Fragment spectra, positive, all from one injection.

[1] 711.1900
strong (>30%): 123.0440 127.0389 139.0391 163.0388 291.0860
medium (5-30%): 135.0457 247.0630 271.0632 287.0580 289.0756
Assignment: C35H35O16+; most likely C35H34O16 as [M+H]+. No structure assigned. (p = 0.94). Elutes at 116 s.
Possible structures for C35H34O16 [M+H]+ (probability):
- 16% Oc1cc(O)c2c(c1)OC(c1ccc(O)c(O)c1)C(OC1OCC(O)C(O)C1O)C2c1c(O)cc(O)c2c1OC(c1ccc(O)c(O)c1)C(O)C2 (in silico)
- 6% Oc1cc(O)c2c(c1)OC(c1ccc(O)c(O)c1)C(O)C2c1c(OC2OCC(O)C(O)C2O)cc(O)c2c1OC(c1ccc(O)c(O)c1)C(O)C2
- 78% not listed
Annotated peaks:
- m/z 123.0440 C7H7O2+
- m/z 127.0389 C6H7O3+
- m/z 139.0391 C7H7O3+
- m/z 163.0388 C9H7O3+
- m/z 289.0756 C8H17O11+
- m/z 291.0860 C15H15O6+

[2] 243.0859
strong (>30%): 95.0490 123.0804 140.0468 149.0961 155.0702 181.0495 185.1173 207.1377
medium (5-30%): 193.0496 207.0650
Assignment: Composition C11H15O6+; not identified further. (p = 1.00). Elutes at 117 s.
Annotated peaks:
- m/z 95.0490 C6H7O+
- m/z 140.0468 C7H8O3+•
- m/z 155.0702 C8H11O3+ (loss of C3H4O3)
- m/z 181.0495 C9H9O4+ (loss of C2H6O2)
- m/z 193.0496 C10H9O4+ (loss of CH6O2)
- m/z 207.0650 C11H11O4+ (loss of 2 H2O)

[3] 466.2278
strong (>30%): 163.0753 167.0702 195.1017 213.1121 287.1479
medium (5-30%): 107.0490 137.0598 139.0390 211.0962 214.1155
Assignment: C20H36NO11+; most likely C20H32O11 as [M+NH4]+. No structure assigned. (p = 0.99). Elutes at 117 s.
Possible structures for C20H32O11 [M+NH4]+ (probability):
- 14% COc1cc(CCCO)cc(OC)c1OC(CO)COC1OC(CO)C(O)C(O)C1O (in silico)
- 6% COc1cc(OC(CO)COC2OC(CO)C(O)C(O)C2O)c(OC)cc1CCCO
- 80% not listed
Annotated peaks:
- m/z 107.0490 C7H7O+
- m/z 137.0598 C8H9O2+
- m/z 139.0390 C7H7O3+
- m/z 163.0753 C10H11O2+
- m/z 167.0702 C9H11O3+
- m/z 195.1017 C11H15O3+
- m/z 211.0962 C11H15O4+
- m/z 213.1121 C11H17O4+
- m/z 287.1479 C14H23O6+

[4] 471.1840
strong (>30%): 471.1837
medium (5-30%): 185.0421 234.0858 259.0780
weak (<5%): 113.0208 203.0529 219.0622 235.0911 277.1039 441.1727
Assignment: C20H32NaO11+; most likely C20H32O11 as [M+Na]+. No structure assigned. (p = 0.99). Elutes at 118 s.
Possible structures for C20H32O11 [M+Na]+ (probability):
- 19% COc1cc(CCCO)cc(OC)c1OC(CO)COC1OC(CO)C(O)C(O)C1O (in silico)
- 13% COc1cc(OC(CO)COC2OC(CO)C(O)C(O)C2O)c(OC)cc1CCCO
- 68% not listed
Annotated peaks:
- m/z 113.0208 C3H6NaO3+
- m/z 185.0421 C6H10NaO5+
- m/z 203.0529 C6H12NaO6+
- m/z 219.0622 C10H12NaO4+
- m/z 234.0858 C11H15NaO4+•
- m/z 259.0780 C9H16NaO7+
- m/z 277.1039 C13H18NaO5+
- m/z 441.1727 C19H30NaO10+ (loss of CH2O)
- m/z 471.1837 C20H32NaO11+ (precursor)

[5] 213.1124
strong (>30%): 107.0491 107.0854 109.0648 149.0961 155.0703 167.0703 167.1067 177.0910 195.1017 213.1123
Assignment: Composition C11H17O4+; not identified further. Likely class: Phenols. Possibly formed in the source. (p = 1.00). Elutes at 118 s.
Annotated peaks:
- m/z 107.0491 C7H7O+
- m/z 107.0854 C8H11+
- m/z 109.0648 C7H9O+
- m/z 149.0961 C10H13O+ (loss of CH2O2 + H2O)
- m/z 155.0703 C8H11O3+ (loss of C3H6O)
- m/z 167.0703 C9H11O3+ (loss of C2H6O)
- m/z 167.1067 C10H15O2+ (loss of CH2O2)
- m/z 177.0910 C11H13O2+ (loss of 2 H2O)
- m/z 195.1017 C11H15O3+ (loss of H2O)
- m/z 213.1123 C11H17O4+ (precursor)

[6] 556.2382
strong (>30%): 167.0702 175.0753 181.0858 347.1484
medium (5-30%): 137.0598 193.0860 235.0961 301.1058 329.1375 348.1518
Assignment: C26H38NO12+; most likely C26H34O12 as [M+NH4]+. No structure assigned. Likely class: 2-arylbenzofuran flavonoids. (p = 1.00). Elutes at 119 s.
Annotated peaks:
- m/z 137.0598 C8H9O2+
- m/z 167.0702 C9H11O3+
- m/z 175.0753 C11H11O2+
- m/z 181.0858 C10H13O3+
- m/z 193.0860 C11H13O3+
- m/z 235.0961 C13H15O4+
- m/z 301.1058 C17H17O5+
- m/z 329.1375 C19H21O5+
- m/z 347.1484 C19H23O6+

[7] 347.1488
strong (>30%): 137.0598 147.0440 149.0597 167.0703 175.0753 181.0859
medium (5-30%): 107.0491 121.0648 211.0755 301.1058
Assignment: C19H23O6+; most likely C19H22O6 as [M+H]+. No structure assigned. (p = 0.97). Elutes at 119 s.
Annotated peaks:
- m/z 107.0491 C7H7O+
- m/z 121.0648 C8H9O+
- m/z 137.0598 C8H9O2+
- m/z 147.0440 C9H7O2+
- m/z 149.0597 C9H9O2+
- m/z 167.0703 C9H11O3+
- m/z 175.0753 C11H11O2+
- m/z 181.0859 C10H13O3+
- m/z 211.0755 C14H11O2+
- m/z 301.1058 C17H17O5+ (loss of C2H6O)

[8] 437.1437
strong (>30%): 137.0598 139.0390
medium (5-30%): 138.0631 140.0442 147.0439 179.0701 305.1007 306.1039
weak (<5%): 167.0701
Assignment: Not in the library, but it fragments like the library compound (OCC1OC(Oc2cc(O)c3c(c2)OC(c2ccc(O)c(O)c2)C(O)C3)C(O)C1O) offset by +14.0157 = +CH2. Likely C21H24O10, observed as [M+H]+. Probably one more CH2 (methylated form or homolog); the site is not known. Elutes at 120 s.
Annotated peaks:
- m/z 137.0598 C8H9O2+
- m/z 139.0390 C7H7O3+
- m/z 147.0439 C9H7O2+
- m/z 167.0701 C9H11O3+
- m/z 179.0701 C10H11O3+
- m/z 305.1007 C16H17O6+

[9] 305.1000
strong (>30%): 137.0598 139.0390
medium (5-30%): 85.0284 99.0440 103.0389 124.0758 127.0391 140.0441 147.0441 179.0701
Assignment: Composition C16H17O6+; not identified further. (p = 0.93) Possibly an in-source product of scan 8. Elutes at 120 s.
Annotated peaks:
- m/z 85.0284 C4H5O2+
- m/z 99.0440 C5H7O2+
- m/z 103.0389 C4H7O3+
- m/z 127.0391 C6H7O3+
- m/z 137.0598 C8H9O2+
- m/z 139.0390 C7H7O3+
- m/z 147.0441 C9H7O2+
- m/z 179.0701 C10H11O3+

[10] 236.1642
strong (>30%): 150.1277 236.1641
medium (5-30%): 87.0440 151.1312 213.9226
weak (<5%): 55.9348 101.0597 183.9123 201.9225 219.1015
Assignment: Composition C14H22NO2+; not identified further. (p = 0.99). Elutes at 121 s.
Annotated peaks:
- m/z 87.0440 C4H7O2+
- m/z 101.0597 C5H9O2+
- m/z 150.1277 C10H16N+ (loss of C4H6O2)
- m/z 236.1641 C14H22NO2+ (precursor)

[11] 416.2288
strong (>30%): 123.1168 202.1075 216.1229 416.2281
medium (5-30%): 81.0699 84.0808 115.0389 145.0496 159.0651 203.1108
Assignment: C20H34NO8+; most likely C20H33NO8 as [M+H]+. No structure assigned. (p = 0.93). Elutes at 121 s.
Annotated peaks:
- m/z 81.0699 C6H9+
- m/z 84.0808 C5H10N+
- m/z 115.0389 C5H7O3+
- m/z 123.1168 C9H15+
- m/z 145.0496 C6H9O4+
- m/z 159.0651 C7H11O4+
- m/z 202.1075 C9H16NO4+
- m/z 216.1229 C10H18NO4+
- m/z 416.2281 C20H34NO8+ (precursor)

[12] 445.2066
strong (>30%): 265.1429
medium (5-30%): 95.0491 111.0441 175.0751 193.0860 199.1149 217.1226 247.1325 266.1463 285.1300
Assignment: Level 3: C21H32O10 | [M+H]+ | CC(C=CC1(O)C2(C)COC1(C)CC(OC1OC(CO)C(O)C(O)C1O)C2)=CC(=O)O or isomer. Elutes at 122 s.
Annotated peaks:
- m/z 95.0491 C6H7O+
- m/z 111.0441 C6H7O2+
- m/z 175.0751 C11H11O2+
- m/z 193.0860 C11H13O3+
- m/z 217.1226 C14H17O2+
- m/z 247.1325 C15H19O3+
- m/z 265.1429 C15H21O4+

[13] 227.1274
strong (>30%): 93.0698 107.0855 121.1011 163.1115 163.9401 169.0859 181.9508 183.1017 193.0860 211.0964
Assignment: Composition C12H19O4+; not identified further. (p = 1.00). Elutes at 123 s.
Annotated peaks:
- m/z 93.0698 C7H9+
- m/z 107.0855 C8H11+
- m/z 121.1011 C9H13+
- m/z 163.1115 C11H15O+ (loss of CH2O2 + H2O)
- m/z 169.0859 C9H13O3+ (loss of C3H6O)
- m/z 183.1017 C10H15O3+ (loss of C2H4O)
- m/z 193.0860 C11H13O3+ (loss of CH6O)
- m/z 211.0964 C11H15O4+ (loss of CH4)

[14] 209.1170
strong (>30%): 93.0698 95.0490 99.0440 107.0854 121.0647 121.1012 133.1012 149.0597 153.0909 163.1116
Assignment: Composition C12H17O3+; not identified further. (p = 1.00). Elutes at 123 s.
Annotated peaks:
- m/z 93.0698 C7H9+
- m/z 95.0490 C6H7O+
- m/z 99.0440 C5H7O2+
- m/z 107.0854 C8H11+
- m/z 121.0647 C8H9O+ (loss of C4H8O2)
- m/z 121.1012 C9H13+ (loss of C3H4O3)
- m/z 133.1012 C10H13+ (loss of C2H4O3)
- m/z 149.0597 C9H9O2+ (loss of C3H8O)
- m/z 153.0909 C9H13O2+ (loss of C3H4O)
- m/z 163.1116 C11H15O+ (loss of CH2O2)

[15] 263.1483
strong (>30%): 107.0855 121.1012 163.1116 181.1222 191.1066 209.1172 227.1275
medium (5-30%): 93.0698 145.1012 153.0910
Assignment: C12H23O6+; most likely C12H22O6 as [M+H]+. No structure assigned. (p = 0.99). Elutes at 124 s.
Annotated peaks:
- m/z 93.0698 C7H9+
- m/z 107.0855 C8H11+
- m/z 121.1012 C9H13+
- m/z 145.1012 C11H13+
- m/z 153.0910 C9H13O2+
- m/z 163.1116 C11H15O+
- m/z 181.1222 C11H17O2+ (loss of CH6O4)
- m/z 191.1066 C12H15O2+ (loss of H8O4)
- m/z 209.1172 C12H17O3+ (loss of 3 H2O)
- m/z 227.1275 C12H19O4+ (loss of 2 H2O)

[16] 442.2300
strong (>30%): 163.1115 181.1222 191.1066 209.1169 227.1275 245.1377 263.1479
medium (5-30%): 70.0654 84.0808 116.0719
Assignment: Composition C18H36NO11+; not identified further. (p = 0.99). Elutes at 124 s.
Annotated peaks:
- m/z 163.1115 C11H15O+
- m/z 181.1222 C11H17O2+
- m/z 191.1066 C12H15O2+
- m/z 209.1169 C12H17O3+
- m/z 227.1275 C12H19O4+
- m/z 245.1377 C12H21O5+
- m/z 263.1479 C12H23O6+

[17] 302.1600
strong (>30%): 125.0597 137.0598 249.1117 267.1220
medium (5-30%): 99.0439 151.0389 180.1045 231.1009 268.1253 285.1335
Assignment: C14H24NO6+; most likely C14H20O6 as [M+NH4]+. No structure assigned. (p = 0.97). Elutes at 126 s.
Annotated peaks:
- m/z 99.0439 C5H7O2+
- m/z 125.0597 C7H9O2+
- m/z 137.0598 C8H9O2+
- m/z 151.0389 C8H7O3+
- m/z 231.1009 C14H15O3+ (loss of H9NO3)
- m/z 249.1117 C14H17O4+ (loss of 2 H2O + NH3)
- m/z 267.1220 C14H19O5+ (loss of H2O + NH3)
- m/z 285.1335 C14H21O6+ (loss of NH3)

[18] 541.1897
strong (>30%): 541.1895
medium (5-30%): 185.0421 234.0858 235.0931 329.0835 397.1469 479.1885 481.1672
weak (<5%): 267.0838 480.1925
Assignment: C23H34NaO13+; most likely C23H34O13 as [M+Na]+. No structure assigned. (p = 0.98). Elutes at 126 s.
Possible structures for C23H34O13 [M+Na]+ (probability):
- 21% COc1cc(CCCO)cc(OC)c1OC1OC(COC(=O)CC(C)(O)CC(=O)O)C(O)C(O)C1O (in silico)
- 79% not listed
Annotated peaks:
- m/z 185.0421 C6H10NaO5+
- m/z 234.0858 C11H15NaO4+•
- m/z 235.0931 C11H16NaO4+
- m/z 267.0838 C11H16NaO6+
- m/z 329.0835 C12H18NaO9+
- m/z 479.1885 C22H32NaO10+ (loss of CH2O3)
- m/z 481.1672 C21H30NaO11+ (loss of C2H4O2)
- m/z 541.1895 C23H34NaO13+ (precursor)

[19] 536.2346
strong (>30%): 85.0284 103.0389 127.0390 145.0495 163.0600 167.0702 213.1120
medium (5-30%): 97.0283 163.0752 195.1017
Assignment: C23H38NO13+; most likely C23H34O13 as [M+NH4]+. No structure assigned. (p = 0.93). Elutes at 126 s.
Annotated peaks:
- m/z 85.0284 C4H5O2+
- m/z 97.0283 C5H5O2+
- m/z 103.0389 C4H7O3+
- m/z 127.0390 C6H7O3+
- m/z 145.0495 C6H9O4+
- m/z 163.0600 C6H11O5+
- m/z 163.0752 C10H11O2+
- m/z 167.0702 C9H11O3+
- m/z 195.1017 C11H15O3+
- m/z 213.1120 C11H17O4+

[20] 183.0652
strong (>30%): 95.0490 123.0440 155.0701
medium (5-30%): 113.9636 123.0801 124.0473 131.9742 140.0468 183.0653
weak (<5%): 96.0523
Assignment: C9H11O4+; most likely C9H10O4 as [M+H]+. No structure assigned. (p = 0.96). Elutes at 128 s.
Possible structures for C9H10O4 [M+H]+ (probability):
- 14% Syringaldehyde, COc1cc(C=O)cc(OC)c1O
- 3% 5-hydroxy-2,4-dimethoxybenzaldehyde, COc1cc(OC)c(C=O)cc1O
- 3% 4-hydroxy-2,5-dimethoxybenzaldehyde, COc1cc(C=O)c(OC)cc1O
- 80% not listed
Annotated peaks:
- m/z 95.0490 C6H7O+ (loss of C3H4O3)
- m/z 123.0440 C7H7O2+ (loss of C2H4O2)
- m/z 140.0468 C7H8O3+•
- m/z 155.0701 C8H11O3+ (loss of CO)
- m/z 183.0653 C9H11O4+ (precursor)

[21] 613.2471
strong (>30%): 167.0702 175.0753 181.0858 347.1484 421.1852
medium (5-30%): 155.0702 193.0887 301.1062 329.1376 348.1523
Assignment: C29H41O14+; most likely C29H40O14 as [M+H]+. No structure assigned. (p = 0.97). Elutes at 128 s.
Annotated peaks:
- m/z 155.0702 C8H11O3+
- m/z 167.0702 C9H11O3+
- m/z 175.0753 C11H11O2+
- m/z 181.0858 C10H13O3+
- m/z 301.1062 C17H17O5+
- m/z 329.1376 C19H21O5+
- m/z 347.1484 C19H23O6+
- m/z 421.1852 C22H29O8+

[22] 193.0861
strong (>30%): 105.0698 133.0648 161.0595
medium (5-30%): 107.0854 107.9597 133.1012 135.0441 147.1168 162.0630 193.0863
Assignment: Composition C11H13O3+; not identified further. (p = 1.00) Possibly an in-source product of scan 21. Elutes at 129 s.
Annotated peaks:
- m/z 105.0698 C8H9+ (loss of C3H4O3)
- m/z 107.0854 C8H11+ (loss of C3H2O3)
- m/z 133.0648 C9H9O+ (loss of C2H4O2)
- m/z 135.0441 C8H7O2+ (loss of C3H6O)
- m/z 161.0595 C10H9O2+ (loss of CH4O)
- m/z 193.0863 C11H13O3+ (precursor)

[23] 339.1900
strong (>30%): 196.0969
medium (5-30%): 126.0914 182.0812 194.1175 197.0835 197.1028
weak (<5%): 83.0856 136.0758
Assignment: Unknown. Elutes at 131 s.

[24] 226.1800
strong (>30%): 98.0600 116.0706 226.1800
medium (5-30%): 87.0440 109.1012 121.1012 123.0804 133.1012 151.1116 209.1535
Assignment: Composition C13H24NO2+; not identified further. (p = 0.96). Elutes at 132 s.
Annotated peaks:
- m/z 87.0440 C4H7O2+
- m/z 109.1012 C8H13+
- m/z 121.1012 C9H13+
- m/z 133.1012 C10H13+ (loss of C3H11NO2)
- m/z 151.1116 C10H15O+ (loss of C3H9NO)
- m/z 209.1535 C13H21O2+ (loss of NH3)
- m/z 226.1800 C13H24NO2+ (precursor)

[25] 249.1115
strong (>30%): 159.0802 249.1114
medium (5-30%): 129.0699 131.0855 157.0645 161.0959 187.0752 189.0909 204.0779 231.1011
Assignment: Composition C14H17O4+; not identified further. (p = 1.00). Elutes at 133 s.
Annotated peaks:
- m/z 129.0699 C10H9+
- m/z 131.0855 C10H11+
- m/z 157.0645 C11H9O+ (loss of C3H8O3)
- m/z 159.0802 C11H11O+ (loss of C3H6O3)
- m/z 161.0959 C11H13O+ (loss of C3H4O3)
- m/z 187.0752 C12H11O2+ (loss of C2H6O2)
- m/z 189.0909 C12H13O2+ (loss of C2H4O2)
- m/z 204.0779 C12H12O3+•
- m/z 231.1011 C14H15O3+ (loss of H2O)
- m/z 249.1114 C14H17O4+ (precursor)

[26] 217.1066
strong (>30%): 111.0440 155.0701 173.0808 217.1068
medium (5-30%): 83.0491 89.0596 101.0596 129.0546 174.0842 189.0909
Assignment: Composition C10H17O5+; not identified further. (p = 0.99). Elutes at 134 s.
Annotated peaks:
- m/z 83.0491 C5H7O+
- m/z 89.0596 C4H9O2+
- m/z 101.0596 C5H9O2+
- m/z 111.0440 C6H7O2+
- m/z 129.0546 C6H9O3+ (loss of C4H8O2)
- m/z 155.0701 C8H11O3+ (loss of C2H6O2)
- m/z 173.0808 C8H13O4+ (loss of C2H4O)
- m/z 217.1068 C10H17O5+ (precursor)

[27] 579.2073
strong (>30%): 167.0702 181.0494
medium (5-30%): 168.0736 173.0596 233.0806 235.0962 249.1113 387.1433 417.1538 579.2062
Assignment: Composition C28H35O13+; not identified further. (p = 1.00). Elutes at 134 s.
Possible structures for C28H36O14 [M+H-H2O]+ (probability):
- 15% COc1cc(C2OCC3(OC4OC(CO)C(O)C(O)C4O)C(c4cc(OC)c(O)c(OC)c4)OCC23)cc(OC)c1O
- 85% not listed
Annotated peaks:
- m/z 167.0702 C9H11O3+
- m/z 173.0596 C11H9O2+
- m/z 181.0494 C9H9O4+
- m/z 233.0806 C13H13O4+
- m/z 235.0962 C13H15O4+
- m/z 249.1113 C14H17O4+
- m/z 387.1433 C21H23O7+
- m/z 417.1538 C22H25O8+
- m/z 579.2062 C28H35O13+ (precursor)

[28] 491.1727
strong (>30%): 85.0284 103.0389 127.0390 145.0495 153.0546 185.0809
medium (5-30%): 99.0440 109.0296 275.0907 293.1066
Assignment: C21H31O13+; most likely C21H30O13 as [M+H]+. No structure assigned. (p = 0.98). Elutes at 139 s.
Possible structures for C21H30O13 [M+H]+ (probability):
- 21% COc1cc(OC2OC(COC(=O)CC(C)(O)CC(=O)O)C(O)C(O)C2O)cc(OC)c1OC (in silico)
- 79% not listed
Annotated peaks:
- m/z 85.0284 C4H5O2+
- m/z 99.0440 C5H7O2+
- m/z 103.0389 C4H7O3+
- m/z 109.0296 C6H5O2+
- m/z 127.0390 C6H7O3+
- m/z 145.0495 C6H9O4+
- m/z 153.0546 C8H9O3+
- m/z 185.0809 C9H13O4+

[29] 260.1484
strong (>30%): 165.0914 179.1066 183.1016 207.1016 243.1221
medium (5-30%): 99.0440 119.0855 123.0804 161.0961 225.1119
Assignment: C12H22NO5+; most likely C12H18O5 as [M+NH4]+. No structure assigned. (p = 0.96). Elutes at 140 s.
Possible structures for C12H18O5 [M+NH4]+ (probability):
- 9% O=C(O)CC1CCC2OC3CC2(CCC3O)O1
- 4% 8-hydroxy-2,7-dimethyldeca-2,4-dienedioic acid, CC(=CC=CCC(C)C(O)CC(=O)O)C(=O)O
- 87% not listed
Annotated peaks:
- m/z 99.0440 C5H7O2+
- m/z 119.0855 C9H11+
- m/z 161.0961 C11H13O+ (loss of CH9NO4)
- m/z 165.0914 C10H13O2+ (loss of C2H9NO3)
- m/z 179.1066 C11H15O2+ (loss of CH7NO3)
- m/z 183.1016 C10H15O3+ (loss of C2H7NO2)
- m/z 207.1016 C12H15O3+ (loss of 2 H2O + NH3)
- m/z 225.1119 C12H17O4+ (loss of H2O + NH3)
- m/z 243.1221 C12H19O5+ (loss of NH3)

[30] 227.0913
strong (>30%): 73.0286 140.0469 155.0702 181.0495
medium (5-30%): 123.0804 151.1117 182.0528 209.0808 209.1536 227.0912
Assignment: C11H15O5+; most likely C11H14O5 as [M+H]+. No structure assigned. (p = 0.97). Elutes at 140 s.
Possible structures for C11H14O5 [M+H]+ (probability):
- 26% COc1cc(C(=O)CCO)cc(OC)c1O
- 3% COc1cc(C(=O)CCO)cc(CO)c1O
- 71% not listed
Annotated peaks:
- m/z 73.0286 C3H5O2+
- m/z 140.0469 C7H8O3+•
- m/z 155.0702 C8H11O3+ (loss of C3H4O2)
- m/z 181.0495 C9H9O4+ (loss of C2H6O)
- m/z 209.0808 C11H13O4+ (loss of H2O)
- m/z 227.0912 C11H15O5+ (precursor)

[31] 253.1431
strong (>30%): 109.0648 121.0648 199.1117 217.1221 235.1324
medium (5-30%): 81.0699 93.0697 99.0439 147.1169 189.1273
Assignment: Composition C14H21O4+; not identified further. (p = 1.00). Elutes at 140 s.
Annotated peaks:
- m/z 81.0699 C6H9+
- m/z 93.0697 C7H9+
- m/z 99.0439 C5H7O2+
- m/z 109.0648 C7H9O+
- m/z 121.0648 C8H9O+
- m/z 147.1169 C11H15+
- m/z 189.1273 C13H17O+ (loss of CH2O2 + H2O)
- m/z 199.1117 C14H15O+ (loss of 3 H2O)
- m/z 217.1221 C14H17O2+ (loss of 2 H2O)
- m/z 235.1324 C14H19O3+ (loss of H2O)

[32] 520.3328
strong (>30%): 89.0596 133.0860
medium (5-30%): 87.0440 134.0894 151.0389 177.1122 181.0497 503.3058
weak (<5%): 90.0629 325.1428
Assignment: Tentative: undecaethylene glycol (C22H46O12, [M+NH4]+), O(CCOCCOCCO)CCOCCOCCOCCOCCOCCOCCOCCO, or a close isomer. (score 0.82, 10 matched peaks). Elutes at 140 s.
Annotated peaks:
- m/z 87.0440 C4H7O2+
- m/z 89.0596 C4H9O2+
- m/z 133.0860 C6H13O3+
- m/z 177.1122 C8H17O4+
- m/z 503.3058 C22H47O12+ (loss of NH3)

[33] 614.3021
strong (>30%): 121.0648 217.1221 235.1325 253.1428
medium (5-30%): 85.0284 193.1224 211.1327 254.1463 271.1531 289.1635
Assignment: C26H48NO15+; most likely C26H44O15 as [M+NH4]+. No structure assigned. Likely class: Fatty Acyls. (p = 0.99). Elutes at 142 s.
Annotated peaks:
- m/z 85.0284 C4H5O2+
- m/z 121.0648 C8H9O+
- m/z 193.1224 C12H17O2+
- m/z 211.1327 C12H19O3+
- m/z 217.1221 C14H17O2+
- m/z 235.1325 C14H19O3+
- m/z 253.1428 C14H21O4+
- m/z 271.1531 C14H23O5+
- m/z 289.1635 C14H25O6+

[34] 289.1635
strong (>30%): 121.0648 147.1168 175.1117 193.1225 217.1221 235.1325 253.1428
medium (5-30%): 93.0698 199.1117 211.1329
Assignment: C14H25O6+; most likely C14H24O6 as [M+H]+. No structure assigned. (p = 0.99). Elutes at 142 s.
Possible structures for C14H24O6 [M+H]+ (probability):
- 30% 3,10-dihydroxy-4,9-dimethyldodec-6-enedioic acid, CC(CC=CCC(C)C(O)CC(=O)O)C(O)CC(=O)O
- 70% not listed
Annotated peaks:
- m/z 93.0698 C7H9+
- m/z 121.0648 C8H9O+
- m/z 147.1168 C11H15+
- m/z 175.1117 C12H15O+
- m/z 193.1225 C12H17O2+ (loss of C2H8O4)
- m/z 199.1117 C14H15O+ (loss of H10O5)
- m/z 211.1329 C12H19O3+ (loss of C2H6O3)
- m/z 217.1221 C14H17O2+ (loss of H8O4)
- m/z 235.1325 C14H19O3+ (loss of 3 H2O)
- m/z 253.1428 C14H21O4+ (loss of 2 H2O)

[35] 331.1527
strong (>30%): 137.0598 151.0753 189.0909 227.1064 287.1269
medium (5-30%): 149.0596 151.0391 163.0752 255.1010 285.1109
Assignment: C19H23O5+; most likely C19H22O5 as [M+H]+. No structure assigned. (p = 0.97). Elutes at 144 s.
Annotated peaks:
- m/z 137.0598 C8H9O2+
- m/z 149.0596 C9H9O2+
- m/z 151.0391 C8H7O3+
- m/z 151.0753 C9H11O2+
- m/z 163.0752 C10H11O2+
- m/z 189.0909 C12H13O2+
- m/z 227.1064 C15H15O2+
- m/z 255.1010 C16H15O3+ (loss of C3H8O2)
- m/z 285.1109 C17H17O4+ (loss of C2H6O)
- m/z 287.1269 C17H19O4+ (loss of C2H4O)

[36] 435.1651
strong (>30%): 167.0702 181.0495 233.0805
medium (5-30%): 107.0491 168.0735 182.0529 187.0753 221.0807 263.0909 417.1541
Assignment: C22H27O9+; most likely C22H26O9 as [M+H]+. No structure assigned. Likely class: Furanoid lignans. (p = 0.99). Elutes at 144 s.
Possible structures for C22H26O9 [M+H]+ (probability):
- 45% Ciwujiatone, COc1cc(C(=O)C2COC(c3cc(OC)c(O)c(OC)c3)C2CO)cc(OC)c1O
- 3% COc1cc(C2OCC3C2COC3(O)c2cc(OC)c(O)c(OC)c2)cc(OC)c1O (in silico)
- 52% not listed
Annotated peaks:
- m/z 107.0491 C7H7O+
- m/z 167.0702 C9H11O3+
- m/z 181.0495 C9H9O4+
- m/z 187.0753 C12H11O2+
- m/z 221.0807 C12H13O4+
- m/z 233.0805 C13H13O4+
- m/z 263.0909 C14H15O5+
- m/z 417.1541 C22H25O8+ (loss of H2O)

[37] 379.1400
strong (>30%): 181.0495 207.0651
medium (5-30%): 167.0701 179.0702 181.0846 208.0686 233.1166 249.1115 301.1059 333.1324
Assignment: C19H23O8+; most likely C19H22O8 as [M+H]+. No structure assigned. (p = 0.94). Elutes at 145 s.
Possible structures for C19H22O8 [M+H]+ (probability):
- 18% COc1cc(C(=O)C(CO)c2cc(OC)c(O)c(OC)c2)cc(OC)c1O
- 7% COc1cc(C(=O)C(CO)Oc2c(OC)cccc2OC)cc(OC)c1O
- 75% not listed
Annotated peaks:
- m/z 167.0701 C9H11O3+
- m/z 179.0702 C10H11O3+
- m/z 181.0495 C9H9O4+
- m/z 181.0846 C10H13O3+
- m/z 207.0651 C11H11O4+
- m/z 233.1166 C14H17O3+
- m/z 249.1115 C14H17O4+
- m/z 301.1059 C17H17O5+ (loss of C2H6O3)
- m/z 333.1324 C18H21O6+ (loss of CH2O2)

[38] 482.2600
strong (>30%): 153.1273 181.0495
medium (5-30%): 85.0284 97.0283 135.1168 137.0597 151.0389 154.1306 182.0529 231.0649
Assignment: C21H40NO11+; most likely C21H36O11 as [M+NH4]+. No structure assigned. (p = 0.96). Elutes at 146 s.
Annotated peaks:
- m/z 85.0284 C4H5O2+
- m/z 97.0283 C5H5O2+
- m/z 135.1168 C10H15+
- m/z 137.0597 C8H9O2+
- m/z 151.0389 C8H7O3+
- m/z 153.1273 C10H17O+
- m/z 181.0495 C9H9O4+
- m/z 231.0649 C13H11O4+

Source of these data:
Species: Homo sapiens
Mass spectrometer: Q Exactive
Preparation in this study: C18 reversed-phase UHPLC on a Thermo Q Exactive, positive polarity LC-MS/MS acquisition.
Sample metadata: method: C18 RP-UHPLC, positive mode, Q Exactive; material: feces
Dataset: ONR HumanStudy
